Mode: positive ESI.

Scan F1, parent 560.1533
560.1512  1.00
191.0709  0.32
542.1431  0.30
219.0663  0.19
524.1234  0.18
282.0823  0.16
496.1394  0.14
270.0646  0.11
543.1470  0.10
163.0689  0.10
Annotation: Ion C23H23FN7O9+; neutral C23H22FN7O9, RDBE 16; structure open. Observed at 5.5 min.
Peak assignments: m/z 560.1512 C23H23FN7O9+ (precursor); m/z 542.1431 C23H21FN7O8+ loss of H2O; m/z 496.1394 C22H19FN7O6+ loss of CH2O2 + H2O

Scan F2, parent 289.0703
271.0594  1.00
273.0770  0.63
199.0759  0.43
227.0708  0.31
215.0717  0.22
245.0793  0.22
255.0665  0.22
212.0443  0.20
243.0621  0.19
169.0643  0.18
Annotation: C15H13O6+; most likely C15H12O6 as [M+H]+. No structure assigned. Observed at 3.3 min.
Peak assignments: m/z 271.0594 C15H11O5+ loss of H2O; m/z 245.0793 C14H13O4+ loss of CO2; m/z 227.0708 C14H11O3+ loss of CH2O3; m/z 215.0717 C13H11O3+ loss of C2H2O3; m/z 199.0759 C13H11O2+ loss of C2H2O4; m/z 169.0643 C12H9O+ loss of C3H4O5

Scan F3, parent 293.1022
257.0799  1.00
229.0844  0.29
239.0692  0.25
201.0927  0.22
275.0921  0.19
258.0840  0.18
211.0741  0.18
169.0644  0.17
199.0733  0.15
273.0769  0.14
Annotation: C15H17O6+; most likely C15H16O6 as [M+H]+. No structure assigned. Observed at 3.1 min.
Peak assignments: m/z 275.0921 C15H15O5+ loss of H2O; m/z 257.0799 C15H13O4+ loss of 2 H2O; m/z 239.0692 C15H11O3+ loss of 3 H2O; m/z 229.0844 C14H13O3+ loss of CH2O2 + H2O; m/z 211.0741 C14H11O2+ loss of CH6O4; m/z 201.0927 C13H13O2+ loss of C2H4O4; m/z 199.0733 C13H11O2+ loss of C2H6O4; m/z 169.0644 C12H9O+ loss of C3H8O5
Structure candidates for C15H16O6 [M+H]+, most likely first: Altenuene, COc1cc(O)c2c(c1)C1=CC(O)C(O)CC1(C)OC2=O, p=0.12; not listed, p=0.88

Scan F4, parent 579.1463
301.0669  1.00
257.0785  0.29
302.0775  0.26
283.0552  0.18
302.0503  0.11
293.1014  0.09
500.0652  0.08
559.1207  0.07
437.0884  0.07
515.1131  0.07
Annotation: Composition C28H28NaO12+; not identified further. Observed at 3.0 min.

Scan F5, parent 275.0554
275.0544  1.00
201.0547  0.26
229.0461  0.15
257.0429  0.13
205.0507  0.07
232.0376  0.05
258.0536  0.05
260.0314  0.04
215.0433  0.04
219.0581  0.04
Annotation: Composition C14H11O6+; not identified further. Observed at 3.4 min.
Peak assignments: m/z 275.0544 C14H11O6+ (precursor); m/z 257.0429 C14H9O5+ loss of H2O; m/z 205.0507 C11H9O4+ loss of C3H2O2; m/z 201.0547 C12H9O3+ loss of C2H2O3

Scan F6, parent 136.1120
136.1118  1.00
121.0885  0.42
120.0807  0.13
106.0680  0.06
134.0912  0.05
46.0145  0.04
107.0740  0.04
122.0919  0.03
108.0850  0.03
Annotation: Composition C9H14N+; not identified further. Class: Pyridines and derivatives. Observed at 9.8 min.
Peak assignments: m/z 136.1118 C9H14N+ (precursor); m/z 120.0807 C8H10N+ loss of CH4

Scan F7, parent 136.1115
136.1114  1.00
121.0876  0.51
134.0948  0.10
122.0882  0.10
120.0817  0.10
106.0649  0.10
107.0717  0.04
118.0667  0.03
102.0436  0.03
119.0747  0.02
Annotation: Composition C9H14N+; not identified further. Class: Pyridines and derivatives. Observed at 9.8 min.
Peak assignments: m/z 136.1114 C9H14N+ (precursor); m/z 120.0817 C8H10N+ loss of CH4; m/z 106.0649 C7H8N+ loss of C2H6

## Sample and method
Species named by the depositors: Fungi
MS platform: maXis
Study design: A collection of fungal isolates from varied environments profiled by LC-MS on a maXis instrument for the GNPS platform.
Run details: method: maXis
Title: Fungi Collection
